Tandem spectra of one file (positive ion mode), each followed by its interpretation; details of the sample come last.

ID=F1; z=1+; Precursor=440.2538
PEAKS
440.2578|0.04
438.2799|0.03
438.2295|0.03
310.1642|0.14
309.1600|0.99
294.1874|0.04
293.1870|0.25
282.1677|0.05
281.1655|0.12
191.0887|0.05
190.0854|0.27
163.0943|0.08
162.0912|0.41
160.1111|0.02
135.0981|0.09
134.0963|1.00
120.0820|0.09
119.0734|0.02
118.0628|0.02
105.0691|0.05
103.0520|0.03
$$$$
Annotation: Likely formula C25H33N3O4 ([M+H]+, ion C25H34N3O4+). Retention 2.9 min.
Candidates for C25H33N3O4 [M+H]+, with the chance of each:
CC(C)CC(NC(=O)C(Cc1ccccc1)N(C)C(=O)C(N)Cc1ccccc1)C(=O)O (in silico), p=16%
CCC(C)C(NC(=O)C(Cc1ccccc1)N(C)C(=O)C(N)Cc1ccccc1)C(=O)O (in silico), p=4%
other, p=80%
Peak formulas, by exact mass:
440.2578 C25H34N3O4+ (precursor)
309.1600 C19H21N2O2+
293.1870 C16H25N2O3+
281.1655 C18H21N2O+
190.0854 C11H12NO2+
162.0912 C10H12NO+
134.0963 C9H12N+
105.0691 C8H9+

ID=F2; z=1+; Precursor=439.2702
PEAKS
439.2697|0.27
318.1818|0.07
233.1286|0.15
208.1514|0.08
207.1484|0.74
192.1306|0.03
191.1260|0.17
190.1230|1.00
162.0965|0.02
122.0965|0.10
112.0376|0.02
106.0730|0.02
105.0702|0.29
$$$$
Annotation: Likely formula C25H34N4O3 ([M+H]+, ion C25H35N4O3+). Retention 3.0 min.
Candidates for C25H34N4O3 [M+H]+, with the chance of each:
NCCCC(=O)NC(Cc1ccccc1)C(=O)NCCCC(=O)NCCc1ccccc1 (in silico), p=12%
other, p=88%
Peak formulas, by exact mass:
439.2697 C25H35N4O3+ (precursor)
318.1818 C17H24N3O3+
233.1286 C13H17N2O2+
207.1484 C12H19N2O+
190.1230 C12H16NO+
122.0965 C8H12N+
105.0702 C8H9+

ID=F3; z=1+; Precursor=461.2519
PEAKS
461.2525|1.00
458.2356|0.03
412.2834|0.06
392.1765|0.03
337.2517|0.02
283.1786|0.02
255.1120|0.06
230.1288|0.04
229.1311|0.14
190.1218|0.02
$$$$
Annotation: Likely formula C25H34N4O3 ([M+Na]+, ion C25H34N4NaO3+). Another ion of the same compound would help confirm this. Retention 3.0 min.
Peak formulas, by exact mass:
461.2525 C25H34N4NaO3+ (precursor)
255.1120 C15H15N2O2+
230.1288 C13H16N3O+
229.1311 C12H18N2NaO+
190.1218 C12H16NO+

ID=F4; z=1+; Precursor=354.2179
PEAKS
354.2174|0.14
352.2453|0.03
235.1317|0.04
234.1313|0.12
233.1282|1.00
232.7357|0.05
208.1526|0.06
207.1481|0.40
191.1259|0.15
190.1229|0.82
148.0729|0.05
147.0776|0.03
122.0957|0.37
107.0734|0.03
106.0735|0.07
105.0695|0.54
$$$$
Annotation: Likely formula C21H27N3O2 ([M+H]+, ion C21H28N3O2+). Retention 3.1 min.
Peak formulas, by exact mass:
354.2174 C21H28N3O2+ (precursor)
233.1282 C13H17N2O2+
207.1481 C12H19N2O+
190.1229 C12H16NO+
122.0957 C8H12N+
105.0695 C8H9+

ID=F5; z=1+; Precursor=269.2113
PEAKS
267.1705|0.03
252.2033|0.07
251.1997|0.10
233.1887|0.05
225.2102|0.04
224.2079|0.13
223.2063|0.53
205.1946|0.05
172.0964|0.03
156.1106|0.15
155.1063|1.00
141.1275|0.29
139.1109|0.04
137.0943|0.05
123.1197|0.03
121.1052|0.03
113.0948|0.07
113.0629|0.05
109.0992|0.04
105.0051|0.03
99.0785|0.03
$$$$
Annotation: Ion formula C16H29O3+; adduct and structure open. Retention 4.9 min.
Peak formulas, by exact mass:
251.1997 C16H27O2+ (H2O lost)
233.1887 C16H25O+ (2 H2O lost)
223.2063 C15H27O+ (CH2O2 lost)
205.1946 C15H25+ (CH2O2 + H2O lost)
155.1063 C9H15O2+
141.1275 C9H17O+
139.1109 C9H15O+

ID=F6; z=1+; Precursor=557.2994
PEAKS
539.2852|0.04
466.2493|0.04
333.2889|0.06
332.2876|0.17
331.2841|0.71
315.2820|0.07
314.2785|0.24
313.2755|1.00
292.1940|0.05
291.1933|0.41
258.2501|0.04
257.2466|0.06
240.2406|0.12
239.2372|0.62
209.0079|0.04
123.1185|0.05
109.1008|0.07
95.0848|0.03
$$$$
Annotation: Likely formula C25H48O11S ([M+H]+, ion C25H49O11S+). Retention 4.9 min.
Peak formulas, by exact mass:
539.2852 C25H47O10S+ (H2O lost)
331.2841 C19H39O4+
313.2755 C19H37O3+
291.1933 C18H27O3+
257.2466 C16H33O2+
239.2372 C16H31O+
209.0079 C9H5O6+
109.1008 C8H13+

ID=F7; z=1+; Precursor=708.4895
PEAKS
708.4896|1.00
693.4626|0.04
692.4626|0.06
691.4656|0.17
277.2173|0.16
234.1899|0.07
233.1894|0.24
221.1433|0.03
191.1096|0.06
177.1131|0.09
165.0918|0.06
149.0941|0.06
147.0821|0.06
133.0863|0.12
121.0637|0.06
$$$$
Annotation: Likely formula C36H66O12 ([M+NH4]+, ion C36H70NO12+). Retention 5.3 min.
Candidates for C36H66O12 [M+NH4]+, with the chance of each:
Octoxynol-11, CC(C)(C)CC(C)(C)c1ccc(OCCOCCOCCOCCOCCOCCOCCOCCOCCOCCOCCO)cc1, p=51%
CCCCCCCCc1ccc(OCCOCCOCCOCCOCCOCCOCCOCCOCCOCCOCCO)cc1, p=11%
other, p=38%
Peak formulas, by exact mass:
708.4896 C36H70NO12+ (precursor)
691.4656 C36H67O12+ (NH3 lost)
277.2173 C18H29O2+
233.1894 C16H25O+
177.1131 C8H17O4+
165.0918 C10H13O2+
133.0863 C6H13O3+
121.0637 C8H9O+

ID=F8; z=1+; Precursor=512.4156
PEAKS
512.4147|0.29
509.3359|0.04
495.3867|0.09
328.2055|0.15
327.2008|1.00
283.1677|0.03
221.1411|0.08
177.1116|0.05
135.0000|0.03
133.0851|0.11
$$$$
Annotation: Likely formula C26H54O8 ([M+NH4]+, ion C26H58NO8+). Likely class: Organooxygen compounds. Retention 6.4 min.
Candidates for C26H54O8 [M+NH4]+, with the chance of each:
Dodecylheptaglycol, CCCCCCCCCCCCOCCOCCOCCOCCOCCOCCOCCO, p=18%
CCCCCCCCCCC(C)OCCOCCOCCOCCOCCOCCOCCO (in silico), p=7%
CCCCCCCC(CCCC)OCCOCCOCCOCCOCCOCCOCCO, p=6%
other, p=69%
Peak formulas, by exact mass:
512.4147 C26H58NO8+ (precursor)
495.3867 C26H55O8+ (NH3 lost)
327.2008 C14H31O8+
177.1116 C8H17O4+
133.0851 C6H13O3+

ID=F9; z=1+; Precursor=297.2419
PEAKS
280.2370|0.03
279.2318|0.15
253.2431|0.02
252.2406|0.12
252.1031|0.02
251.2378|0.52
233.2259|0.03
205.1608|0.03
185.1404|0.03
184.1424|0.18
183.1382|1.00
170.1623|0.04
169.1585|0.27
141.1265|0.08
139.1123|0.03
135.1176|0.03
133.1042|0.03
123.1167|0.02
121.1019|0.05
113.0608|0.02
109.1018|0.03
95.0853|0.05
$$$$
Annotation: Ion formula C18H33O3+; adduct and structure open. Retention 6.4 min.
Peak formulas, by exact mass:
279.2318 C18H31O2+ (H2O lost)
251.2378 C17H31O+ (CH2O2 lost)
183.1382 C11H19O2+
169.1585 C11H21O+
141.1265 C9H17O+
121.1019 C9H13+
95.0853 C7H11+

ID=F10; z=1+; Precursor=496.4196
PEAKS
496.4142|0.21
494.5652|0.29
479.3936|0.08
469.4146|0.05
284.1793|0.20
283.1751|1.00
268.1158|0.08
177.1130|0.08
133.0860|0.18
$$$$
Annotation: Likely formula C26H54O7 ([M+NH4]+, ion C26H58NO7+). Retention 7.7 min.
Candidates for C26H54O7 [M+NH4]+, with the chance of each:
3,6,9,12,15,18-Hexaoxadotriacontan-1-ol, CCCCCCCCCCCCCCOCCOCCOCCOCCOCCOCCO, p=28%
CCCCCCCCCCCCC(C)OCCOCCOCCOCCOCCOCCO (in silico), p=5%
other, p=67%
Peak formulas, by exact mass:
479.3936 C26H55O7+ (NH3 lost)
283.1751 C12H27O7+

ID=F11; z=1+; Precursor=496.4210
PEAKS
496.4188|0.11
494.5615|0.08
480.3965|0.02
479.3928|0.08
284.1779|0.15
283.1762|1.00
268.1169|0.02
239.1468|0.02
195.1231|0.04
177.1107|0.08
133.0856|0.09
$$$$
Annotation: Likely formula C26H54O7 ([M+NH4]+, ion C26H58NO7+). Retention 7.7 min.
Candidates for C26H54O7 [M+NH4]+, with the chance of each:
3,6,9,12,15,18-Hexaoxadotriacontan-1-ol, CCCCCCCCCCCCCCOCCOCCOCCOCCOCCOCCO, p=28%
CCCCCCCCCCCCC(C)OCCOCCOCCOCCOCCOCCO (in silico), p=5%
other, p=67%
Peak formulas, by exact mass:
496.4188 C26H58NO7+ (precursor)
479.3928 C26H55O7+ (NH3 lost)
283.1762 C12H27O7+

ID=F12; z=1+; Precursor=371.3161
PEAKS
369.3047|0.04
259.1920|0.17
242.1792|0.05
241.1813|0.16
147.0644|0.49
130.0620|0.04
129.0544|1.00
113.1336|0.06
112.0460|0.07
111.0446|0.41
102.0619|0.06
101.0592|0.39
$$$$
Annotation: Formula C22H42O4, ion [M+H]+. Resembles Di(2-ethylhexyl) adipate (CCCCC(CC)COC(=O)CCCCC(=O)OCC(CC)CCCC) but not peak for peak; possibly an isomer. Retention 10.0 min.
Peak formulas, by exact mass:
259.1920 C14H27O4+
241.1813 C14H25O3+
147.0644 C6H11O4+
129.0544 C6H9O3+
111.0446 C6H7O2+
101.0592 C5H9O2+

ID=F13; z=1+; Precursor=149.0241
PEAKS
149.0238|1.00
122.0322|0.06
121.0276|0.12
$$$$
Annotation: Ion formula C8H5O3+; adduct and structure open. Retention 10.0 min.
Peak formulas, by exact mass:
149.0238 C8H5O3+ (precursor)
121.0276 C7H5O2+ (CO lost)

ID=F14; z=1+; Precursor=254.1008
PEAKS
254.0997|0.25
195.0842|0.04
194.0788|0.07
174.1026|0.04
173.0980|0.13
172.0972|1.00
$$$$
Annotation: Likely formula C10H17NO5 ([M+Na]+, ion C10H17NNaO5+). Likely class: Carboxylic acids and derivatives. Retention 10.6 min.
Candidates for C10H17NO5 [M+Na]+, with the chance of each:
2-[acetyl(2-acetyloxyethyl)amino]ethyl acetate, CC(=O)OCCN(CCOC(C)=O)C(C)=O, p=42%
(2-acetamido-3-acetyloxybutyl) acetate, CC(=O)NC(COC(C)=O)C(C)OC(C)=O, p=4%
CC(=O)OCC(COC(C)=O)N(C)C(C)=O (in silico), p=3%
other, p=51%
Peak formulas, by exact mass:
254.0997 C10H17NNaO5+ (precursor)
194.0788 C8H13NNaO3+ (C2H4O2 lost)
172.0972 C8H14NO3+ (C2H3NaO2 lost)

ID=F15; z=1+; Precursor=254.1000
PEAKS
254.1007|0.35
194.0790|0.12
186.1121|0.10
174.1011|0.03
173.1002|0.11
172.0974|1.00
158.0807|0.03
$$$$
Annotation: Likely formula C10H17NO5 ([M+Na]+, ion C10H17NNaO5+). Likely class: Carboxylic acids and derivatives. Retention 11.1 min.
Candidates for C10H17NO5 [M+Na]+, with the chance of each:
2-[acetyl(2-acetyloxyethyl)amino]ethyl acetate, CC(=O)OCCN(CCOC(C)=O)C(C)=O, p=42%
(2-acetamido-3-acetyloxybutyl) acetate, CC(=O)NC(COC(C)=O)C(C)OC(C)=O, p=4%
CC(=O)OCC(COC(C)=O)N(C)C(C)=O (in silico), p=3%
other, p=51%
Peak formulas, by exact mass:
254.1007 C10H17NNaO5+ (precursor)
194.0790 C8H13NNaO3+ (C2H4O2 lost)
186.1121 C9H16NO3+ (CHNaO2 lost)
172.0974 C8H14NO3+ (C2H3NaO2 lost)

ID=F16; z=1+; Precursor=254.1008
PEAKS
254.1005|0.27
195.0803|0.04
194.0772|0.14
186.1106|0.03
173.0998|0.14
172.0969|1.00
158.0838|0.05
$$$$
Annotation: Likely formula C10H17NO5 ([M+Na]+, ion C10H17NNaO5+). Retention 12.2 min.
Candidates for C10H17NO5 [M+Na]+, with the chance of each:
2-[acetyl(2-acetyloxyethyl)amino]ethyl acetate, CC(=O)OCCN(CCOC(C)=O)C(C)=O, p=42%
(2-acetamido-3-acetyloxybutyl) acetate, CC(=O)NC(COC(C)=O)C(C)OC(C)=O, p=4%
CC(=O)OCC(COC(C)=O)N(C)C(C)=O (in silico), p=3%
other, p=51%
Peak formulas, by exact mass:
254.1005 C10H17NNaO5+ (precursor)
172.0969 C8H14NO3+ (C2H3NaO2 lost)

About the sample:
Source: Cyanobacteria
MS platform: maXis
Dataset: Cyanobacteria Plate 32 33 34
Tags: cyanobacterial extracts
MassIVE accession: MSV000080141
